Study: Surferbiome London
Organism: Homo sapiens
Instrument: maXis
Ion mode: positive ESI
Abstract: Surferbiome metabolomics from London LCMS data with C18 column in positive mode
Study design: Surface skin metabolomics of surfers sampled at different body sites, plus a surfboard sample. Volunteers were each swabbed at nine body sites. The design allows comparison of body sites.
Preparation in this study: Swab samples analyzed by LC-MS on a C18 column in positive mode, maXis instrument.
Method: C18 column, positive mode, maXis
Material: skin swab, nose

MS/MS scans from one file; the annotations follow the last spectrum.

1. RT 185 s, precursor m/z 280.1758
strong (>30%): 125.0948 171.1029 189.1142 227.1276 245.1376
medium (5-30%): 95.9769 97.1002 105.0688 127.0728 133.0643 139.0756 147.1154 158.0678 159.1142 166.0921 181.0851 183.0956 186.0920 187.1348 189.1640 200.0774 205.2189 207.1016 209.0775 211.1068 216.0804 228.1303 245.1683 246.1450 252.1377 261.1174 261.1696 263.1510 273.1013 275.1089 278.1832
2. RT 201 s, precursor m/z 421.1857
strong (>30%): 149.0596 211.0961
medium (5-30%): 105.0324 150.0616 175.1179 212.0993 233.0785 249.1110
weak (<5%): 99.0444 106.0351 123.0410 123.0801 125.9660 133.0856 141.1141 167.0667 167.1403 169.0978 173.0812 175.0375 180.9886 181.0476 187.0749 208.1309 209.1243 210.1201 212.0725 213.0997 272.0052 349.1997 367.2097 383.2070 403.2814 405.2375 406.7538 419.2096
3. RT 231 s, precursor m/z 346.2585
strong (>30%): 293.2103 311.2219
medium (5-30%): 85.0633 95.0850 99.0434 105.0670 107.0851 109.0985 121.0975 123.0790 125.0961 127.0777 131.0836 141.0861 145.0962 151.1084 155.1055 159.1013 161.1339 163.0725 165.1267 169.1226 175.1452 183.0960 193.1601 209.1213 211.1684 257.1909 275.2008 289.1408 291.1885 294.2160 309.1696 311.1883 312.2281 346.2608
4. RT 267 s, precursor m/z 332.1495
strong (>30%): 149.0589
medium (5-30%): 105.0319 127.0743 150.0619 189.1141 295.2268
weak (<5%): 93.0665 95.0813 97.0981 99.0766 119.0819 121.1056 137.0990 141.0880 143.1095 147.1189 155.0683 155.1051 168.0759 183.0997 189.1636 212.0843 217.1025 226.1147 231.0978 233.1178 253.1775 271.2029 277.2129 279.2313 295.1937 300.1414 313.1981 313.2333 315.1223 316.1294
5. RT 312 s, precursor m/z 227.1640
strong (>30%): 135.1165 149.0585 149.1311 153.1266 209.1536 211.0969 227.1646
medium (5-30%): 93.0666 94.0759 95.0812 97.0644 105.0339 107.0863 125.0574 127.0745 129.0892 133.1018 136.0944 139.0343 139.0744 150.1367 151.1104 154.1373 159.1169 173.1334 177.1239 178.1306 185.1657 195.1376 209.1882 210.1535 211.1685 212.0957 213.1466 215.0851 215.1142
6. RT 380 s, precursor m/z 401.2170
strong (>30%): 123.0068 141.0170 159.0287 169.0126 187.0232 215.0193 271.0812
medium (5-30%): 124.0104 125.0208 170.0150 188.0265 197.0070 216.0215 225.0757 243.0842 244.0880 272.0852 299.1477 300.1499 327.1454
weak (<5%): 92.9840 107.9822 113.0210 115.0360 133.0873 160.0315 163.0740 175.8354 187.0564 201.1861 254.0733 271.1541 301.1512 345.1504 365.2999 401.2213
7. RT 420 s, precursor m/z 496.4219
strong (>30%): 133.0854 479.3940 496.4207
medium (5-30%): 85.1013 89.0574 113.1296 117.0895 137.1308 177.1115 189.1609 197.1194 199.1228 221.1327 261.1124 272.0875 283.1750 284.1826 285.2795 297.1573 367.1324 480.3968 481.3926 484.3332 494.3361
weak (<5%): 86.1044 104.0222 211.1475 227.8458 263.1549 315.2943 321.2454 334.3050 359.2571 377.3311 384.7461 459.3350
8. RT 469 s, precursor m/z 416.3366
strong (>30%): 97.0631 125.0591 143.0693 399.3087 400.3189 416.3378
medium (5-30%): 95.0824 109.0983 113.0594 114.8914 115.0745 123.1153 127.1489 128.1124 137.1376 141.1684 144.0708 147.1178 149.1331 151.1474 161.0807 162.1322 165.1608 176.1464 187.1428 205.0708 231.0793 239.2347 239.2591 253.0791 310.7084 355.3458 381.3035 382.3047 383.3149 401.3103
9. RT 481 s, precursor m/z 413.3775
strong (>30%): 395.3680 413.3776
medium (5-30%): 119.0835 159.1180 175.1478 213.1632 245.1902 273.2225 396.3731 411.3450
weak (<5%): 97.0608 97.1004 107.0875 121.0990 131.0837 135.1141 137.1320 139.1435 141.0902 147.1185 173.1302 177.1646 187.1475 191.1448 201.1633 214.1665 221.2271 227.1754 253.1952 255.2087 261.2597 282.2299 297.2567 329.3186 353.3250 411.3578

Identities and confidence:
1 (280.1758): Composition C12H26NO6+; not identified further. Class: Hydroxy acids and derivatives.
Annotated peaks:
  m/z 97.1002 C7H13+
  m/z 105.0688 C8H9+
  m/z 125.0948 C8H13O+
  m/z 133.0643 C9H9O+
  m/z 139.0756 C8H11O2+
  m/z 147.1154 C11H15+
  m/z 181.0851 C10H13O3+ loss of C2H13NO3
  m/z 189.1142 C12H15NO+•
  m/z 227.1276 C12H19O4+ loss of 2 H2O + NH3
  m/z 245.1376 C12H21O5+ loss of H2O + NH3
2 (421.1857): Composition C22H29O8+; not identified further. Class: Benzene and substituted derivatives. (p = 1.00).
Annotated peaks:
  m/z 105.0324 C7H5O+
  m/z 149.0596 C9H9O2+
  m/z 211.0961 C11H15O4+
  m/z 233.0785 C13H13O4+
  m/z 249.1110 C14H17O4+
3 (346.2585): Likely formula C18H32O5 ([M+NH4]+, ion C18H36NO5+). (p = 0.94).
Annotated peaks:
  m/z 95.0850 C7H11+
  m/z 99.0434 C5H7O2+
  m/z 107.0851 C8H11+
  m/z 123.0790 C8H11O+
  m/z 125.0961 C8H13O+
  m/z 155.1055 C9H15O2+
  m/z 159.1013 C8H15O3+
  m/z 165.1267 C11H17O+
  m/z 169.1226 C10H17O2+
  m/z 211.1684 C13H23O2+
  m/z 275.2008 C18H27O2+ loss of H9NO3
  m/z 293.2103 C18H29O3+ loss of 2 H2O + NH3
  m/z 311.2219 C18H31O4+ loss of H2O + NH3
  m/z 346.2608 precursor
4 (332.1495): Composition C18H22NO5+; not identified further. (p = 0.97).
Annotated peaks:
  m/z 127.0743 C7H11O2+
  m/z 149.0589 C9H9O2+
5 (227.1640): Composition C13H23O3+; not identified further. (p = 0.99).
Chance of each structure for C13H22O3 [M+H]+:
  methyl 2-[2-(3-methylbutyl)-3-oxocyclopentyl]acetate, COC(=O)CC1CCC(=O)C1CCC(C)C 5%
  methyl 2-(1-hydroxy-2-pentylcyclopent-2-en-1-yl)acetate, CCCCCC1=CCCC1(O)CC(=O)OC 4%
  Methyl dihydrojasmonate, CCCCCC1C(=O)CCC1CC(=O)OC 4%
  other 87%
Annotated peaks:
  m/z 97.0644 C6H9O+
  m/z 105.0339 C7H5O+
  m/z 127.0745 C7H11O2+
  m/z 135.1165 C10H15+ loss of C3H8O3
  m/z 139.0744 C8H11O2+ loss of C5H12O
  m/z 149.1311 C11H17+ loss of C2H6O3
  m/z 151.1104 C10H15O+ loss of C3H8O2
  m/z 153.1266 C10H17O+ loss of C3H6O2
  m/z 159.1169 C12H15+ loss of CH8O3
  m/z 195.1376 C12H19O2+ loss of CH4O
  m/z 209.1536 C13H21O2+ loss of H2O
  m/z 213.1466 C12H21O3+ loss of CH2
  m/z 227.1646 precursor
6 (401.2170): Likely formula C20H32O8 ([M+H]+, ion C20H33O8+). Class: Carboxylic acids and derivatives.
Annotated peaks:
  m/z 141.0170 C6H5O4+
  m/z 159.0287 C6H7O5+
  m/z 163.0740 C10H11O2+
  m/z 169.0126 C7H5O5+
  m/z 187.0232 C7H7O6+
  m/z 197.0070 C8H5O6+
  m/z 225.0757 C11H13O5+
  m/z 243.0842 C11H15O6+
  m/z 271.0812 C12H15O7+
  m/z 271.1541 C14H23O5+
  m/z 299.1477 C15H23O6+
7 (496.4219): Likely formula C26H54O7 ([M+NH4]+, ion C26H58NO7+). Class: Organooxygen compounds. (p = 0.91).
Chance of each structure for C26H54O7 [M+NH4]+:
  3,6,9,12,15,18-Hexaoxadotriacontan-1-ol, CCCCCCCCCCCCCCOCCOCCOCCOCCOCCOCCO 61%
  other 39%
Annotated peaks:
  m/z 85.1013 C6H13+
  m/z 211.1475 C16H19+
  m/z 283.1750 C12H27O7+
  m/z 479.3940 C26H55O7+ loss of NH3
  m/z 496.4207 precursor
8 (416.3366): Likely formula C23H42O5 ([M+NH4]+, ion C23H46NO5+). (p = 0.93).
Annotated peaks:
  m/z 113.0594 C6H9O2+
  m/z 115.0745 C6H11O2+
  m/z 125.0591 C7H9O2+
  m/z 143.0693 C7H11O3+
  m/z 151.1474 C11H19+
  m/z 161.0807 C7H13O4+
  m/z 239.2347 C16H31O+
  m/z 399.3087 C23H43O5+ loss of NH3
  m/z 416.3378 precursor
9 (413.3775): Composition C29H49O+; not identified further.
Chance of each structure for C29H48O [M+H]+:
  C=C1CC(C)C(O)CC1=CC(C)=C1CCCC2(C)C1CCC2C(C)CCCC(C)C 7%
  C=C1C(=CC=C2CCCC3(C)C2CCC3C(C)CCCC(C)CC)CC(C)CC1O 7%
  other 86%
Annotated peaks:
  m/z 97.1004 C7H13+
  m/z 137.1320 C10H17+
  m/z 175.1478 C13H19+
  m/z 187.1475 C14H19+
  m/z 201.1633 C15H21+
  m/z 213.1632 C16H21+
  m/z 245.1902 C17H25O+
  m/z 255.2087 C19H27+
  m/z 297.2567 C22H33+
  m/z 329.3186 C24H41+ loss of C5H8O
  m/z 395.3680 C29H47+ loss of H2O
  m/z 413.3776 precursor
